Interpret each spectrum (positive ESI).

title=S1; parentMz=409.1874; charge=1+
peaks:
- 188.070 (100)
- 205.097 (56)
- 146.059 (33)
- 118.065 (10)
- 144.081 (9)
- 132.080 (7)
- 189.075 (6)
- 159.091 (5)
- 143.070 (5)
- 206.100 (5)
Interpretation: Composition C22H25N4O4+; not identified further. Class: Indoles and derivatives. Confidence 0.99. tR 0.9 min.
Assigned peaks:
  118.065: C8H8N+
  132.080: C9H10N+
  143.070: C7H11O3+
  144.081: C10H10N+
  146.059: C9H8NO+
  159.091: C10H11N2+
  188.070: C11H10NO2+
  205.097: C11H13N2O2+

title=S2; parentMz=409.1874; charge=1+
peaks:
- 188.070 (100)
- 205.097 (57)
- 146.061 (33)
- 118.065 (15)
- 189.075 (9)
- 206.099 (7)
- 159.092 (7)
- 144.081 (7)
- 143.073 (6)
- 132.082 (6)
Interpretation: Composition C22H25N4O4+; not identified further. Confidence 0.99. tR 0.9 min.
Assigned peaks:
  118.065: C8H8N+
  144.081: C10H10N+
  146.061: C9H8NO+
  159.092: C10H11N2+
  188.070: C11H10NO2+
  205.097: C11H13N2O2+

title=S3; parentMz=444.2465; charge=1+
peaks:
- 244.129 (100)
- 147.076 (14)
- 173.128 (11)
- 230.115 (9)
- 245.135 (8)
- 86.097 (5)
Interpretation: Ion C19H34N5O7+, likely [M+H]+ of C19H33N5O7; structure open. Confidence 0.95. tR 0.9 min.
Candidates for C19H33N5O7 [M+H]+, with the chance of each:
  CCC(C)C(NC(=O)C(N)CO)C(=O)N1CCCC1C(=O)NC(CCC(N)=O)C(=O)O (in silico): 13%
  CC(C)CC(NC(=O)C(N)CO)C(=O)N1CCCC1C(=O)NC(CCC(N)=O)C(=O)O (in silico): 6%
  none of these: 81%
Assigned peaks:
  86.097: C5H12N+
  147.076: C5H11N2O3+
  173.128: C8H17N2O2+
  244.129: C10H18N3O4+

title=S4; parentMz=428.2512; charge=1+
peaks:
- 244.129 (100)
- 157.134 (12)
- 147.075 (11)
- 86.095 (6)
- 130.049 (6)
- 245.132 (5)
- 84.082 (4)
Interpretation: Ion C19H34N5O6+, likely [M+H]+ of C19H33N5O6; structure open. Confidence 0.95. tR 1.0 min.
Candidates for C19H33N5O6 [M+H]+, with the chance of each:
  CCC(C)C(NC(=O)C(C)N)C(=O)N1CCCC1C(=O)NC(CCC(N)=O)C(=O)O (in silico): 14%
  CC(C)CC(NC(=O)C(C)N)C(=O)N1CCCC1C(=O)NC(CCC(N)=O)C(=O)O (in silico): 9%
  none of these: 77%
Assigned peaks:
  86.095: C5H12N+
  147.075: C5H11N2O3+
  157.134: C8H17N2O+
  244.129: C10H18N3O4+ (loss of C9H16N2O2)

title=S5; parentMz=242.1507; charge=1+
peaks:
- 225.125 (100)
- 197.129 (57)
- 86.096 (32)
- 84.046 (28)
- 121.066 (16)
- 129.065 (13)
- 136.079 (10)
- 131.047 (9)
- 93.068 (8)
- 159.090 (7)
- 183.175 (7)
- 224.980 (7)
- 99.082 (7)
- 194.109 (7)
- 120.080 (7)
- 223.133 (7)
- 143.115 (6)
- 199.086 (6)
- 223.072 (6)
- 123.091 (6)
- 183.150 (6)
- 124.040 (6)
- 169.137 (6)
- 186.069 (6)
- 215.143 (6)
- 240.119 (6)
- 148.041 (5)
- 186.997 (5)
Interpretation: Ion C11H20N3O3+, likely [M+H]+ of C11H19N3O3; structure open. Confidence 0.90. tR 1.0 min.
Candidates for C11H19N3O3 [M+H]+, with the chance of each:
  CC(C)CC1NC(=O)C(CCC(N)=O)NC1=O: 53%
  none of these: 47%
Assigned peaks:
  86.096: C5H12N+ (loss of C6H8N2O3)
  93.068: C7H9+ (loss of C4H11N3O3)
  123.091: C7H11N2+ (loss of C4H9NO3)
  124.040: C6H6NO2+ (loss of C5H14N2O)
  129.065: C5H9N2O2+ (loss of C6H11NO)
  197.129: C10H17N2O2+ (loss of CH3NO)
  225.125: C11H17N2O3+ (loss of NH3)

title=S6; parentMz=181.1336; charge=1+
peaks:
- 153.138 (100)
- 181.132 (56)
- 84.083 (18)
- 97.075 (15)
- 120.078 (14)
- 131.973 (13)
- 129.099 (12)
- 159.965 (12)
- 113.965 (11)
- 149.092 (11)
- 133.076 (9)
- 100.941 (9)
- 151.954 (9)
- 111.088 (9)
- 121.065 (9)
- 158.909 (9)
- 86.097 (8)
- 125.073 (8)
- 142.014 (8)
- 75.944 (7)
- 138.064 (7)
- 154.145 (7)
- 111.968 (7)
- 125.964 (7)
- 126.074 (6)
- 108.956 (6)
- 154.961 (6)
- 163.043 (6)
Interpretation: Ion C10H17N2O+, likely [M+H]+ of C10H16N2O; structure open. Confidence 0.93. tR 1.2 min.
Assigned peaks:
  86.097: C5H12N+ (loss of C5H5NO)
  97.075: C5H9N2+ (loss of C5H8O)
  121.065: C8H9O+ (loss of C2H8N2)
  133.076: C8H9N2+ (loss of C2H8O)
  153.138: C9H17N2+ (loss of CO)
  181.132: C10H17N2O+ precursor

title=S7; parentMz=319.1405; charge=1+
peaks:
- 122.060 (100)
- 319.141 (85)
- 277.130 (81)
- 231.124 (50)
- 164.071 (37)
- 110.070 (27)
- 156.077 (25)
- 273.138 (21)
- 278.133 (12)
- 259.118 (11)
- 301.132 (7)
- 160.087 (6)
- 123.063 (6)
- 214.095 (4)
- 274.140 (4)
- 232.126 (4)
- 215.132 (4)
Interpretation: Ion C15H19N4O4+, likely [M+H]+ of C15H18N4O4; structure open. Confidence 0.91. tR 1.3 min.
Candidates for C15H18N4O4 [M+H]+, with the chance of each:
  CC(=O)c1cccn1CCC(=O)NC(Cc1cnc[nH]1)C(=O)O (in silico): 17%
  none of these: 83%
Assigned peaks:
  110.070: C5H8N3+
  122.060: C7H8NO+ (loss of C8H11N3O3)
  156.077: C6H10N3O2+ (loss of C9H9NO2)
  160.087: C9H10N3+ (loss of C6H9NO4)
  164.071: C9H10NO2+ (loss of C6H9N3O2)
  231.124: C12H15N4O+ (loss of C3H4O3)
  259.118: C13H15N4O2+ (loss of C2H4O2)
  319.141: C15H19N4O4+ precursor

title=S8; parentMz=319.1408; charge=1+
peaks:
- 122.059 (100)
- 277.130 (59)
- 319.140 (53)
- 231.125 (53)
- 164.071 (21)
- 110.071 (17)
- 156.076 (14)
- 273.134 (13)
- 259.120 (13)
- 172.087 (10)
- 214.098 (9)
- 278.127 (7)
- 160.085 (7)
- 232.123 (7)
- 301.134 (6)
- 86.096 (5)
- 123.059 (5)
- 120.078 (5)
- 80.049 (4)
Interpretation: Ion C15H19N4O4+, likely [M+H]+ of C15H18N4O4; structure open. Confidence 0.90. tR 1.3 min.
Candidates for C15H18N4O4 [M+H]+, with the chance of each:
  CC(=O)c1cccn1CCC(=O)NC(Cc1cnc[nH]1)C(=O)O (in silico): 17%
  none of these: 83%
Assigned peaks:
  80.049: C5H6N+
  86.096: C5H12N+
  110.071: C5H8N3+
  122.059: C7H8NO+ (loss of C8H11N3O3)
  156.076: C6H10N3O2+ (loss of C9H9NO2)
  160.085: C9H10N3+ (loss of C6H9NO4)
  164.071: C9H10NO2+ (loss of C6H9N3O2)
  172.087: C10H10N3+ (loss of C5H9NO4)
  214.098: C12H12N3O+ (loss of C3H7NO3)
  273.134: C14H17N4O2+ (loss of CH2O2)
  277.130: C13H17N4O3+ (loss of C2H2O)
  319.140: C15H19N4O4+ precursor

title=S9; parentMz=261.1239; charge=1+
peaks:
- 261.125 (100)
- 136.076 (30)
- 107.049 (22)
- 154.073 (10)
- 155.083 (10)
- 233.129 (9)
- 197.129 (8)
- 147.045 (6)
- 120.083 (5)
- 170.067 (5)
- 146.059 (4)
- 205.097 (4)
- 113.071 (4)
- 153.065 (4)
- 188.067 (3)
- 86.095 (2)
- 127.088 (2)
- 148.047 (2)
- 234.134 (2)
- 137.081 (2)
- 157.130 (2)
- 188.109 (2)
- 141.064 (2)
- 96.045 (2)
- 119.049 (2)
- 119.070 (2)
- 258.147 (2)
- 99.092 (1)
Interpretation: cyclo(tyrosyl-prolyl), O=C1NC(Cc2ccc(O)cc2)C(=O)N2CCCC12 or a close isomer (C14H16N2O3, [M+H]+). Class: Carboxylic acids and derivatives. Confidence 0.91. tR 1.4 min.
Candidates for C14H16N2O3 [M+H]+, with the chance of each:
  cyclo(tyrosyl-prolyl), O=C1NC(Cc2ccc(O)cc2)C(=O)N2CCCC12: 91%
  none of these: 9%
Assigned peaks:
  86.095: C5H12N+ (loss of C9H5NO3)
  96.045: C5H6NO+ (loss of C9H11NO2)
  99.092: C5H11N2+ (loss of C9H6O3)
  107.049: C7H7O+ (loss of C7H10N2O2)
  113.071: C5H9N2O+ (loss of C9H8O2)
  119.049: C8H7O+ (loss of C6H10N2O2)
  119.070: C5H11O3+ (loss of C9H6N2)
  136.076: C8H10NO+ (loss of C6H7NO2)
  146.059: C9H8NO+ (loss of C5H9NO2)
  147.045: C9H7O2+ (loss of C5H10N2O)
  153.065: C7H9N2O2+ (loss of C7H8O)
  154.073: C7H10N2O2+•
  170.067: C7H10N2O3+•
  205.097: C11H13N2O2+ (loss of C3H4O)
  233.129: C13H17N2O2+ (loss of CO)
  261.125: C14H17N2O3+ precursor

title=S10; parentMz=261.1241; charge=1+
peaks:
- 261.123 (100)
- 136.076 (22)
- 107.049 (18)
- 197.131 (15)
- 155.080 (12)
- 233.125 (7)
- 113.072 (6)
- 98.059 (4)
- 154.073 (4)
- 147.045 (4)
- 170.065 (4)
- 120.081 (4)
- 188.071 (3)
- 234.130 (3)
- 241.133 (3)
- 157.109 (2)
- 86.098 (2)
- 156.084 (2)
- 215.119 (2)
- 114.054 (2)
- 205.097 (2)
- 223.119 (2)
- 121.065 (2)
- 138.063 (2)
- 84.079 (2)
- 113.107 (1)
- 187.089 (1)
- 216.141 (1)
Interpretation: cyclo(tyrosyl-prolyl), O=C1NC(Cc2ccc(O)cc2)C(=O)N2CCCC12 or a close isomer (C14H16N2O3, [M+H]+). Class: Carboxylic acids and derivatives. Confidence 0.91. tR 1.4 min.
Candidates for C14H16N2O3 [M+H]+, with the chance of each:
  cyclo(tyrosyl-prolyl), O=C1NC(Cc2ccc(O)cc2)C(=O)N2CCCC12: 91%
  none of these: 9%
Assigned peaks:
  98.059: C5H8NO+ (loss of C9H9NO2)
  107.049: C7H7O+ (loss of C7H10N2O2)
  113.072: C5H9N2O+ (loss of C9H8O2)
  113.107: C6H13N2+ (loss of C8H4O3)
  114.054: C5H8NO2+ (loss of C9H9NO)
  121.065: C8H9O+ (loss of C6H8N2O2)
  136.076: C8H10NO+ (loss of C6H7NO2)
  147.045: C9H7O2+ (loss of C5H10N2O)
  154.073: C7H10N2O2+•
  155.080: C7H11N2O2+ (loss of C7H6O)
  188.071: C11H10NO2+ (loss of C3H7NO)
  205.097: C11H13N2O2+ (loss of C3H4O)
  215.119: C13H15N2O+ (loss of CH2O2)
  261.123: C14H17N2O3+ precursor

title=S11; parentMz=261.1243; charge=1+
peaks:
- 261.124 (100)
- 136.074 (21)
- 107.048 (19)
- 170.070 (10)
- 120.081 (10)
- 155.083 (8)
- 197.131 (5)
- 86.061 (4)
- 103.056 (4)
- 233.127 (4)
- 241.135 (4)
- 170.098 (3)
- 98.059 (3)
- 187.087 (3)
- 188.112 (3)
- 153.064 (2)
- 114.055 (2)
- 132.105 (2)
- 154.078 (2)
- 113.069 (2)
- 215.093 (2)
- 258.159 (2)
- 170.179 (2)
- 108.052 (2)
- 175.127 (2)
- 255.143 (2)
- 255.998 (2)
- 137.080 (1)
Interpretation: Composition C14H17N2O3+; not identified further. Class: Carboxylic acids and derivatives. May be an in-source fragment. Confidence 0.99. tR 1.4 min.
Assigned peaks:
  86.061: C4H8NO+ (loss of C10H9NO2)
  98.059: C5H8NO+ (loss of C9H9NO2)
  107.048: C7H7O+ (loss of C7H10N2O2)
  114.055: C5H8NO2+ (loss of C9H9NO)
  136.074: C8H10NO+ (loss of C6H7NO2)
  154.078: C12H10+•
  187.087: C11H11N2O+ (loss of C3H6O2)
  233.127: C13H17N2O2+ (loss of CO)
  261.124: C14H17N2O3+ precursor

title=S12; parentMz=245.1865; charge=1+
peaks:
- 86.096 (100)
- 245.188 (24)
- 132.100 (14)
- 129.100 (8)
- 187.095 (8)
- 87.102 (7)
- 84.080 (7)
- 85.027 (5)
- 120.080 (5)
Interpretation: Ion C12H25N2O3+, likely [M+H]+ of C12H24N2O3; structure open. Confidence 0.96. tR 1.4 min.
Candidates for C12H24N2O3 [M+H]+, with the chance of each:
  Leucylleucine, CC(C)CC(N)C(=O)NC(CC(C)C)C(=O)O: 10%
  H-Leu-Ile-OH, CCC(C)C(NC(=O)C(N)CC(C)C)C(=O)O: 7%
  H-Ile-Leu-OH, CCC(C)C(N)C(=O)NC(CC(C)C)C(=O)O: 3%
  none of these: 80%
Assigned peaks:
  84.080: C5H10N+ (loss of C7H15NO3)
  86.096: C5H12N+ (loss of C7H13NO3)
  245.188: C12H25N2O3+ precursor

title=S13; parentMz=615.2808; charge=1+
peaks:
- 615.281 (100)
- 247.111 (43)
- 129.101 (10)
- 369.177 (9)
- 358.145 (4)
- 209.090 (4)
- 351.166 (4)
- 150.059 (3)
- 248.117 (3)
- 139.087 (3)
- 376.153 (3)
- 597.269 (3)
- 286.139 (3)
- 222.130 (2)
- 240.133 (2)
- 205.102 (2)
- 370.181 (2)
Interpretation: Ion C26H43N6O9S+, likely [M+H]+ of C26H42N6O9S; structure open. Class: Polypeptides. Confidence 0.91. tR 1.5 min.
Candidates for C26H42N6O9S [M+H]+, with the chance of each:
  CSCCC(NC(=O)C1CCCN1C(=O)C(CCC(=O)O)NC(=O)C(CCCCN)NC(=O)C1CCC(=O)N1)C(=O)O (in silico): 23%
  none of these: 77%
Assigned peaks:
  129.101: C6H13N2O+
  139.087: C7H11N2O+
  150.059: C5H12NO2S+
  205.102: C16H13+
  222.130: C13H20NS+
  240.133: C11H18N3O3+
  597.269: C26H41N6O8S+ (loss of H2O)
  615.281: C26H43N6O9S+ precursor

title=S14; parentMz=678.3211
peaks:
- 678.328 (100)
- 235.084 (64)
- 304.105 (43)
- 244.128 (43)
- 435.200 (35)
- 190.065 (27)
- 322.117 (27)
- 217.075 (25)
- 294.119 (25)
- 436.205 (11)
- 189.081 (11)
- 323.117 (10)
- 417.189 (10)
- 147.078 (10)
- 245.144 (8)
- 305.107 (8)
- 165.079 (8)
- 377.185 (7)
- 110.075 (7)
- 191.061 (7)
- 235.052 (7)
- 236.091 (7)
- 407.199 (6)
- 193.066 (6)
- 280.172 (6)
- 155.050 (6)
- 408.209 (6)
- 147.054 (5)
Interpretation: Unknown. tR 1.5 min.

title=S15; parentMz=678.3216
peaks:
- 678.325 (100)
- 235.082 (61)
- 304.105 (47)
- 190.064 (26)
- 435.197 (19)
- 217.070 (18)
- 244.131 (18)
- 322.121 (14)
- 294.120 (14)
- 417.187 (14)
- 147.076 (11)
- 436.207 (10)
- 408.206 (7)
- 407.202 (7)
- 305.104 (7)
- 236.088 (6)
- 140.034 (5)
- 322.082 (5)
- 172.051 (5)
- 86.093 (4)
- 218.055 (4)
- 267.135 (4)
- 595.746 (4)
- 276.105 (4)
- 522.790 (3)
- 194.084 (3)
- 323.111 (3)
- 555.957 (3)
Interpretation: Unassigned. tR 1.5 min.

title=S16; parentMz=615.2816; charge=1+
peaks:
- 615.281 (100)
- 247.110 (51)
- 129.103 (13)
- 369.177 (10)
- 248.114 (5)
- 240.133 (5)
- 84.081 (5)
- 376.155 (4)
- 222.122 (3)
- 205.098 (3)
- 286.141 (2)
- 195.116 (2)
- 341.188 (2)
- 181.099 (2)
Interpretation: Ion C26H43N6O9S+, likely [M+H]+ of C26H42N6O9S; structure open. Class: Polypeptides. Confidence 0.93. tR 1.5 min.
Candidates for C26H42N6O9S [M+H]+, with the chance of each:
  CSCCC(NC(=O)C1CCCN1C(=O)C(CCC(=O)O)NC(=O)C(CCCCN)NC(=O)C1CCC(=O)N1)C(=O)O (in silico): 23%
  none of these: 77%
Assigned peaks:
  84.081: C5H10N+
  129.103: C6H13N2O+
  222.122: C11H16N3O2+
  240.133: C11H18N3O3+
  615.281: C26H43N6O9S+ precursor

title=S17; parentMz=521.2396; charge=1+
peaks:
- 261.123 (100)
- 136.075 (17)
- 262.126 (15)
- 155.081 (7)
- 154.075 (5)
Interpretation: Composition C28H33N4O6+; not identified further. Confidence 1.00. tR 1.5 min.
Assigned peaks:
  136.075: C8H10NO+
  155.081: C7H11N2O2+
  261.123: C14H17N2O3+

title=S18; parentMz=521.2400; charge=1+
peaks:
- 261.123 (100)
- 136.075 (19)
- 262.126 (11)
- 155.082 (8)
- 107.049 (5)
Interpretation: Composition C28H33N4O6+; not identified further. Class: Carboxylic acids and derivatives. Confidence 1.00. tR 1.5 min.
Assigned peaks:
  107.049: C7H7O+
  136.075: C8H10NO+
  155.082: C7H11N2O2+
  261.123: C14H17N2O3+

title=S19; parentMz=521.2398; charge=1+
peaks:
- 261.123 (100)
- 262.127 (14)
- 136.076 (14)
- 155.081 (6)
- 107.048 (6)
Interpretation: Composition C28H33N4O6+; not identified further. Confidence 1.00. tR 1.5 min.
Assigned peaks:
  136.076: C8H10NO+
  155.081: C7H11N2O2+
  261.123: C14H17N2O3+

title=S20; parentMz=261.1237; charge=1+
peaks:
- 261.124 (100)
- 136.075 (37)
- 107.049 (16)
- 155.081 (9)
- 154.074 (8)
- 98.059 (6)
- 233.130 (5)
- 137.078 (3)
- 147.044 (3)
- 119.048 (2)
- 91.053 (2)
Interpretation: C14H16N2O3, [M+H]+: cyclo(tyrosyl-prolyl) or an isomer (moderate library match). O=C1C(Cc2ccc(O)cc2)N=C(O)C2CCCN12. tR 1.5 min.
Assigned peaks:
  91.053: C7H7+ (loss of C7H10N2O3)
  98.059: C5H8NO+ (loss of C9H9NO2)
  107.049: C7H7O+ (loss of C7H10N2O2)
  119.048: C8H7O+ (loss of C6H10N2O2)
  136.075: C8H10NO+ (loss of C6H7NO2)
  147.044: C9H7O2+ (loss of C5H10N2O)
  154.074: C7H10N2O2+•
  155.081: C7H11N2O2+ (loss of C7H6O)
  233.130: C13H17N2O2+ (loss of CO)
  261.124: C14H17N2O3+ precursor

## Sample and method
Study organism: Homo sapiens
Mass spectrometer: maXis
Medium: reinforced clostridial medium
Setting: anaerobic
Material: culture supernatant
Method: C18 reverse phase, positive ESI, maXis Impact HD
Extract: SPE, 100% methanol elution
Strain: Coprobacillus sp. D6 (29 1)
Project: HMP cultures full set
Tags: bacteria, cultures, gut
